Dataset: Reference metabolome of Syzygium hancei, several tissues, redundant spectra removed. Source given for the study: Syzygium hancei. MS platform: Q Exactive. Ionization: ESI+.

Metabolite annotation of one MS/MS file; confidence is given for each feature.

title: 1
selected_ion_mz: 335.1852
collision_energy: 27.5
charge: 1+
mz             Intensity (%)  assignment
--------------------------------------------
67.0551        7              C5H7+
71.0863        15             C5H11+
72.0451        4
79.0549        9              C6H7+
81.0706        8              C6H9+
93.0705        8              C7H9+
95.0862        5              C7H11+
97.0654        4              C6H9O+
99.0810        14             C6H11O+
107.0860       5              C8H11+
141.0547       18             C7H9O3+ loss of C12H18O2
149.1326       18             C11H17+ loss of C8H10O5
153.0547       6              C8H9O3+ loss of C11H18O2
166.1307       3
167.0341       100            C8H7O4+ loss of C11H20O
167.1432       5              C11H19O+ loss of C8H8O4
195.1386       4              C12H19O2+ loss of C7H8O3
203.0703       6              C12H11O3+ loss of C7H16O2
219.1016       5              C13H15O3+ loss of C6H12O2
221.0806       4
335.1856       17             precursor
Interpretation: Composition C19H27O5+; not identified further. (p = 0.99)

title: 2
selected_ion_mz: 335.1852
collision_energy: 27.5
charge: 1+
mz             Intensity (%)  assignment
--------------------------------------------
55.0551        21             C4H7+
67.0551        60             C5H7+
79.0549        55             C6H7+
81.0706        67             C6H9+
83.0134        19             C4H3O2+
91.0548        25             C7H7+
93.0705        46             C7H9+
95.0861        21             C7H11+
105.0704       19             C8H9+
107.0859       20             C8H11+
119.0859       16             C9H11+
121.1015       39             C9H13+
137.0233       16             C7H5O3+ loss of C12H22O2
145.1012       15             C11H13+ loss of C8H14O5
153.0547       29             C8H9O3+ loss of C11H18O2
167.0705       26             C9H11O3+ loss of C10H16O2
179.0340       28             C9H7O4+ loss of C10H20O
181.0497       100            C9H9O4+ loss of C10H18O
191.0705       36             C11H11O3+ loss of C8H16O2
197.0447       20             C9H9O5+ loss of C10H18
205.0858       14             C12H13O3+ loss of C7H14O2
207.0650       22             C11H11O4+ loss of C8H16O
271.1695       15             C18H23O2+ loss of CH2O2 + H2O
275.1648       22             C17H23O3+ loss of C2H4O2
289.1793       17
299.1642       31             C19H23O3+ loss of 2 H2O
317.1747       67             C19H25O4+ loss of H2O
335.1873       20             precursor
Interpretation: Composition C19H27O5+; not identified further. (p = 0.97)

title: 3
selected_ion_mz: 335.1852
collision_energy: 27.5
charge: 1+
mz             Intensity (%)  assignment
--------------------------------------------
55.0551        10             C4H7+
57.0344        6              C3H5O+
67.0551        64             C5H7+
69.0707        14             C5H9+
79.0549        36             C6H7+
81.0706        37             C6H9+
83.0860        6              C6H11+
91.0549        20             C7H7+
93.0705        44             C7H9+
95.0861        23             C7H11+
97.0654        8              C6H9O+
105.0704       7              C8H9+
107.0860       25             C8H11+
109.1016       11             C8H13+
119.0859       10             C9H11+
121.1014       15             C9H13+
133.1014       6              C10H13+
135.1170       87             C10H15+
137.0597       7              C8H9O2+ loss of C11H18O3
137.0961       7              C9H13O+ loss of C10H14O4
145.1012       10             C11H13+ loss of C8H14O5
151.0757       6              C9H11O2+ loss of C10H16O3
155.0703       43             C8H11O3+ loss of C11H16O2
163.1118       9              C11H15O+ loss of C8H12O4
167.0704       34             C9H11O3+ loss of C10H16O2
181.0496       100            C9H9O4+ loss of C10H18O
181.1224       6              C11H17O2+ loss of C8H10O3
335.1879       8              precursor
Interpretation: Composition C19H27O5+; not identified further. (p = 0.92)

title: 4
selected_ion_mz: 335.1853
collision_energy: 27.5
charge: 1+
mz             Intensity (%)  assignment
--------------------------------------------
57.0709        5              C4H9+
67.0551        13             C5H7+
69.0708        4              C5H9+
79.0549        10             C6H7+
81.0706        12             C6H9+
83.0500        5              C5H7O+
85.1019        9              C6H13+
91.0549        3
93.0705        13             C7H9+
95.0859        6              C7H11+
107.0861       10             C8H11+
111.0444       5              C6H7O2+
113.0965       8              C7H13O+
121.1014       5              C9H13+
141.0546       6              C7H9O3+ loss of C12H18O2
149.1326       32             C11H17+ loss of C8H10O5
167.0341       100            C8H7O4+ loss of C11H20O
177.1280       4
195.1382       7              C12H19O2+ loss of C7H8O3
205.0860       9              C12H13O3+ loss of C7H14O2
317.1751       4              C19H25O4+ loss of H2O
335.1857       21             precursor
Interpretation: Composition C19H27O5+; not identified further. (p = 0.99)

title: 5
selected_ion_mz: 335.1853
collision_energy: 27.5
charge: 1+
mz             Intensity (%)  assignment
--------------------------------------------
55.0551        11             C4H7+
67.0551        48             C5H7+
69.0707        10             C5H9+
79.0550        32             C6H7+
81.0706        60             C6H9+
83.0863        6              C6H11+
91.0549        19             C7H7+
93.0705        31             C7H9+
95.0861        48             C7H11+
97.0654        7              C6H9O+
105.0703       13             C8H9+
107.0860       23             C8H11+
109.1016       11             C8H13+
119.0857       8              C9H11+
121.1015       15             C9H13+
127.0392       22             C6H7O3+
131.0857       19             C10H11+
135.1171       10             C10H15+
139.0390       30             C7H7O3+ loss of C12H20O2
145.1011       7              C11H13+ loss of C8H14O5
147.1169       12             C11H15+ loss of C8H12O5
149.1327       11             C11H17+ loss of C8H10O5
153.0183       100            C7H5O4+ loss of C12H22O
163.1481       8              C12H19+ loss of C7H8O5
173.1328       24             C13H17+ loss of C6H10O5
181.0500       8              C9H9O4+ loss of C10H18O
209.1534       7              C13H21O2+ loss of C6H6O3
335.1865       7              precursor
Interpretation: Composition C19H27O5+; not identified further. (p = 0.99)
